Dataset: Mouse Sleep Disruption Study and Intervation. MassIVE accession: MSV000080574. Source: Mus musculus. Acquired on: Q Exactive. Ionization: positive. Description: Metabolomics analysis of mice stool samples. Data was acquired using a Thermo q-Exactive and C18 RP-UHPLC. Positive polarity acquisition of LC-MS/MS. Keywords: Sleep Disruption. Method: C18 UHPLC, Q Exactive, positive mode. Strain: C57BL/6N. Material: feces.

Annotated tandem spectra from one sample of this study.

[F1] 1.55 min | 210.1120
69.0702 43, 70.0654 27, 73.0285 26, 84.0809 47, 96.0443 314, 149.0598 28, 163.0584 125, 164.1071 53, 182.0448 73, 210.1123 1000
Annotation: Ion formula C11H16NO3+; adduct and structure open.
Peaks: m/z 69.0702 C5H9+; m/z 70.0654 C4H8N+; m/z 73.0285 C3H5O2+; m/z 84.0809 C5H10N+; m/z 96.0443 C5H6NO+; m/z 149.0598 C9H9O2+ (loss of C2H7NO); m/z 164.1071 C10H14NO+ (loss of CH2O2); m/z 210.1123 precursor

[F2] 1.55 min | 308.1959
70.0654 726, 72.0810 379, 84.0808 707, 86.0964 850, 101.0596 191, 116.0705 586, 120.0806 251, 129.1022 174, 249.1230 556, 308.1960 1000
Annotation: Tentative composition C16H26N3O3+.
Peaks: m/z 70.0654 C4H8N+; m/z 72.0810 C4H10N+; m/z 84.0808 C5H10N+; m/z 86.0964 C5H12N+; m/z 101.0596 C5H9O2+; m/z 116.0705 C5H10NO2+; m/z 120.0806 C8H10N+; m/z 129.1022 C6H13N2O+; m/z 249.1230 C13H17N2O3+ (loss of C3H9N); m/z 308.1960 precursor

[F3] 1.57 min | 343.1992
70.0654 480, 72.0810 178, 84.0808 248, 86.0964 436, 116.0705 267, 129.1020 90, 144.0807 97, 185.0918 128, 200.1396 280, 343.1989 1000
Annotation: C15H27N4O5+; most likely C15H26N4O5 as [M+H]+. No structure assigned. Class: Carboxylic acids and derivatives.
Candidates for C15H26N4O5 [M+H]+, with the chance of each: 0.11 Asn-Ile-Pro, CCC(C)C(NC(=O)C(N)CC(N)=O)C(=O)N1CCCC1C(=O)O; 0.06 Asn-Leu-Pro, CC(C)CC(NC(=O)C(N)CC(N)=O)C(=O)N1CCCC1C(=O)O; 0.83 none of these
Peaks: m/z 70.0654 C4H8N+; m/z 72.0810 C4H10N+; m/z 84.0808 C5H10N+; m/z 86.0964 C5H12N+; m/z 116.0705 C5H10NO2+; m/z 129.1020 C6H13N2O+; m/z 144.0807 C10H10N+; m/z 185.0918 C8H13N2O3+; m/z 200.1396 C9H18N3O2+; m/z 343.1989 precursor

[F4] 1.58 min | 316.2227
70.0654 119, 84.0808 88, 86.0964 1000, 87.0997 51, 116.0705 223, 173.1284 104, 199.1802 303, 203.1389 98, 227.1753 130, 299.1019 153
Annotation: C15H30N3O4+; most likely C15H29N3O4 as [M+H]+. No structure assigned.
Peaks: m/z 70.0654 C4H8N+; m/z 84.0808 C5H10N+; m/z 86.0964 C5H12N+; m/z 116.0705 C5H10NO2+; m/z 173.1284 C8H17N2O2+; m/z 199.1802 C11H23N2O+; m/z 203.1389 C9H19N2O3+; m/z 227.1753 C12H23N2O2+ (loss of C3H7NO2)

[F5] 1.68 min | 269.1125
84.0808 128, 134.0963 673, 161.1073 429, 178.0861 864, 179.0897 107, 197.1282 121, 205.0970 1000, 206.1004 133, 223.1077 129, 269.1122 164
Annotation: C12H17N2O5+; most likely C12H16N2O5 as [M+H]+. No structure assigned.
Candidates for C12H16N2O5 [M+H]+, with the chance of each: 0.18 NC(CCCCn1c(C=O)ccc1C(=O)O)C(=O)O (in silico); 0.82 none of these
Peaks: m/z 84.0808 C5H10N+; m/z 134.0963 C9H12N+; m/z 161.1073 C10H13N2+; m/z 178.0861 C10H12NO2+ (loss of C2H5NO3); m/z 197.1282 C10H17N2O2+ (loss of C2O3); m/z 205.0970 C11H13N2O2+ (loss of CH2O2 + H2O); m/z 223.1077 C11H15N2O3+ (loss of CH2O2); m/z 269.1122 precursor

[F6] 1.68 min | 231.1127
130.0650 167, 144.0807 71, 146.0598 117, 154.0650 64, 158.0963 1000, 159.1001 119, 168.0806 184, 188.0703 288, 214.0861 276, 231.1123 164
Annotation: [M+H]+ of Tetrahydroharman-3-carboxylic acid (C13H14N2O2); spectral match. CC1NC(C(=O)O)Cc2c1[nH]c1ccccc21.
Peaks: m/z 130.0650 C9H8N+ indolylmethyl (quinolinium); m/z 144.0807 C10H10N+ (loss of C3H5NO2); m/z 146.0598 C9H8NO+ (loss of C4H7NO); m/z 154.0650 C11H8N+ (loss of C2H7NO2); m/z 158.0963 C11H12N+ (loss of C2H3NO2); m/z 168.0806 C12H10N+ (loss of CH5NO2); m/z 188.0703 C11H10NO2+ (loss of C2H5N); m/z 214.0861 C13H12NO2+ (loss of NH3); m/z 231.1123 precursor

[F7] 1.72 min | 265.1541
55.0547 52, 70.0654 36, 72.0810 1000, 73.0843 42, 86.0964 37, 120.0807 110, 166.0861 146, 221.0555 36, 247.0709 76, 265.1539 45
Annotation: Neutral formula C14H20N2O3 ([M+H]+); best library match Valylphenylalanine, SMILES CC(C)C(N)C(=O)NC(Cc1ccccc1)C(=O)O.
Peaks: m/z 55.0547 C4H7+; m/z 70.0654 C4H8N+; m/z 72.0810 C4H10N+ valine immonium; m/z 86.0964 C5H12N+; m/z 120.0807 C8H10N+ phenylalanine immonium; m/z 166.0861 C9H12NO2+ (loss of C5H9NO); m/z 265.1539 precursor

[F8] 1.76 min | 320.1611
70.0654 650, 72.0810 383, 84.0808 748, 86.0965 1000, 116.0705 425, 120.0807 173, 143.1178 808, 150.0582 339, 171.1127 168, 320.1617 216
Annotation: C13H26N3O4S+; most likely C13H25N3O4S as [M+H]+. No structure assigned.
Peaks: m/z 70.0654 C4H8N+; m/z 72.0810 C4H10N+; m/z 84.0808 C5H10N+; m/z 86.0965 C5H12N+; m/z 116.0705 C5H10NO2+; m/z 120.0807 C8H10N+; m/z 143.1178 C7H15N2O+; m/z 150.0582 C5H12NO2S+; m/z 171.1127 C8H15N2O2+; m/z 320.1617 precursor

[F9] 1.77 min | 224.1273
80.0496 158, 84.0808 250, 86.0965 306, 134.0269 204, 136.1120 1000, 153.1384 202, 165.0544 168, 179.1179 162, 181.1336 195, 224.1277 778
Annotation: Ion formula C12H18NO3+; adduct and structure open.
Peaks: m/z 80.0496 C5H6N+; m/z 84.0808 C5H10N+; m/z 86.0965 C5H12N+; m/z 136.1120 C9H14N+ (loss of C3H4O3); m/z 165.0544 C9H9O3+ (loss of C3H9N); m/z 224.1277 precursor

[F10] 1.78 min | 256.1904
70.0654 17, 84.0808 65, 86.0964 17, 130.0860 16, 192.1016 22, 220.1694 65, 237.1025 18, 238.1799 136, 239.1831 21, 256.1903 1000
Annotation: C14H26NO3+; most likely C14H25NO3 as [M+H]+. No structure assigned.
Peaks: m/z 70.0654 C4H8N+; m/z 84.0808 C5H10N+; m/z 86.0964 C5H12N+; m/z 220.1694 C14H22NO+ (loss of 2 H2O); m/z 238.1799 C14H24NO2+ (loss of H2O); m/z 256.1903 precursor

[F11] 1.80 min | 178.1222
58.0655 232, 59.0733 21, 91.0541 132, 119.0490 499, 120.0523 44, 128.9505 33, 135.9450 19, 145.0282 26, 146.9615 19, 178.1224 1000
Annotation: Ion formula C11H16NO+; adduct and structure open.
Candidates for C11H16NO [M]+, with the chance of each: 0.34 (3-formylphenyl)methyl-trimethylazanium, C[N+](C)(C)Cc1cccc(C=O)c1; 0.27 (2-formylphenyl)methyl-trimethylazanium, C[N+](C)(C)Cc1ccccc1C=O; 0.16 trimethyl(phenacyl)azanium, C[N+](C)(C)CC(=O)c1ccccc1; 0.04 (4-formylphenyl)methyl-trimethylazanium, C[N+](C)(C)Cc1ccc(C=O)cc1; 0.19 none of these
Peaks: m/z 58.0655 C3H8N+; m/z 91.0541 C7H7+ (loss of C4H9NO); m/z 119.0490 C8H7O+ (loss of C3H9N); m/z 178.1224 precursor

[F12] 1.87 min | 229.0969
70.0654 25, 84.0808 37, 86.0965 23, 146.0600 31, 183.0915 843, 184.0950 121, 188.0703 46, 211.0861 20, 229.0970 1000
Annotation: Tentative composition C13H13N2O2+.
Candidates for C13H12N2O2 [M+H]+, with the chance of each: 0.32 CC1=NC(C(=O)O)Cc2c1[nH]c1ccccc21; 0.68 none of these
Peaks: m/z 183.0915 C12H11N2+ (loss of CH2O2); m/z 188.0703 C11H10NO2+ (loss of C2H3N); m/z 229.0970 precursor

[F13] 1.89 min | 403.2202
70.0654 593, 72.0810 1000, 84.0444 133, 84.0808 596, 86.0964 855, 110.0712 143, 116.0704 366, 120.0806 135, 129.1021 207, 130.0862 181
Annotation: C17H31N4O7+; most likely C17H30N4O7 as [M+H]+. No structure assigned.
Peaks: m/z 70.0654 C4H8N+; m/z 72.0810 C4H10N+; m/z 84.0444 C4H6NO+; m/z 84.0808 C5H10N+; m/z 86.0964 C5H12N+; m/z 110.0712 C5H8N3+; m/z 116.0704 C5H10NO2+; m/z 120.0806 C8H10N+; m/z 129.1021 C6H13N2O+

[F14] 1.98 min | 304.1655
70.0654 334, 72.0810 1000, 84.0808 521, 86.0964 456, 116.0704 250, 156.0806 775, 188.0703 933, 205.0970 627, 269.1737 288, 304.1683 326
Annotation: Level 3: C16H21N3O3 | [M+H]+ | Val-trp or isomer | CC(C)C(N)C(=O)NC(Cc1c[nH]c2ccccc12)C(=O)O.
Peaks: m/z 70.0654 C4H8N+; m/z 72.0810 C4H10N+; m/z 84.0808 C5H10N+; m/z 86.0964 C5H12N+; m/z 116.0704 C5H10NO2+; m/z 156.0806 C11H10N+; m/z 188.0703 C11H10NO2+; m/z 205.0970 C11H13N2O2+ (loss of C5H9NO); m/z 304.1683 precursor

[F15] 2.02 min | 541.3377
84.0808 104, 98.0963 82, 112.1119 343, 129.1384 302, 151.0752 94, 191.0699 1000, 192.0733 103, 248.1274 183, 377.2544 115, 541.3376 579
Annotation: C30H45N4O5+; most likely C30H44N4O5 as [M+H]+. No structure assigned.
Peaks: m/z 84.0808 C5H10N+; m/z 98.0963 C6H12N+; m/z 112.1119 C7H14N+; m/z 129.1384 C7H17N2+; m/z 151.0752 C9H11O2+; m/z 191.0699 C11H11O3+; m/z 248.1274 C14H18NO3+; m/z 377.2544 C20H33N4O3+; m/z 541.3376 precursor

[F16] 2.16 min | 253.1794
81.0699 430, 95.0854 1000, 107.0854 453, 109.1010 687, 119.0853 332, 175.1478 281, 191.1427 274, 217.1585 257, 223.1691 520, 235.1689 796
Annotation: C15H25O3+; most likely C15H24O3 as [M+H]+. No structure assigned.
Peaks: m/z 81.0699 C6H9+; m/z 95.0854 C7H11+; m/z 107.0854 C8H11+; m/z 109.1010 C8H13+; m/z 119.0853 C9H11+; m/z 175.1478 C13H19+ (loss of C2H6O3); m/z 191.1427 C13H19O+ (loss of C2H6O2); m/z 217.1585 C15H21O+ (loss of 2 H2O); m/z 223.1691 C14H23O2+ (loss of CH2O); m/z 235.1689 C15H23O2+ (loss of H2O)

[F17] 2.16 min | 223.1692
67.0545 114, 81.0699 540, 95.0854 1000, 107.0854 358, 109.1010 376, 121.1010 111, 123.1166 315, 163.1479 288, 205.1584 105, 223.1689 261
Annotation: Ion formula C14H23O2+; adduct and structure open. Possibly an in-source product of F16.
Peaks: m/z 67.0545 C5H7+; m/z 81.0699 C6H9+; m/z 95.0854 C7H11+; m/z 107.0854 C8H11+; m/z 109.1010 C8H13+; m/z 123.1166 C9H15+; m/z 163.1479 C12H19+ (loss of C2H4O2); m/z 205.1584 C14H21O+ (loss of H2O); m/z 223.1689 precursor

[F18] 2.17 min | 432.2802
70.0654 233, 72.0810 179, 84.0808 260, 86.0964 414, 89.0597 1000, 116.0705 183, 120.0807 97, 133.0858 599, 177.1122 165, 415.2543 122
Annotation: Ion formula C18H42NO10+; adduct and structure open.
Peaks: m/z 89.0597 C4H9O2+; m/z 133.0858 C6H13O3+; m/z 177.1122 C8H17O4+; m/z 415.2543 C18H39O10+ (loss of NH3)

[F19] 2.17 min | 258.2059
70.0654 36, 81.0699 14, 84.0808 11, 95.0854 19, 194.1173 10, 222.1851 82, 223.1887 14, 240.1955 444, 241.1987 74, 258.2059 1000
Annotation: C14H28NO3+; most likely C14H27NO3 as [M+H]+. No structure assigned.
Candidates for C14H27NO3 [M+H]+, with the chance of each: 0.21 CC1NC(CCCCCCCC(=O)O)CCC1O; 0.79 none of these
Peaks: m/z 70.0654 C4H8N+; m/z 95.0854 C7H11+; m/z 222.1851 C14H24NO+ (loss of 2 H2O); m/z 240.1955 C14H26NO2+ (loss of H2O); m/z 258.2059 precursor

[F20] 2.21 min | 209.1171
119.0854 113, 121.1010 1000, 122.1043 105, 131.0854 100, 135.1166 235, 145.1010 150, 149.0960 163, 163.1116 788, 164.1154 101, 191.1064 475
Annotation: Ion formula C12H17O3+; adduct and structure open.
Peaks: m/z 119.0854 C9H11+ (loss of C3H6O3); m/z 131.0854 C10H11+ (loss of C2H6O3); m/z 135.1166 C10H15+ (loss of C2H2O3); m/z 145.1010 C11H13+ (loss of CH2O2 + H2O); m/z 149.0960 C10H13O+ (loss of C2H4O2); m/z 163.1116 C11H15O+ (loss of CH2O2); m/z 191.1064 C12H15O2+ (loss of H2O)
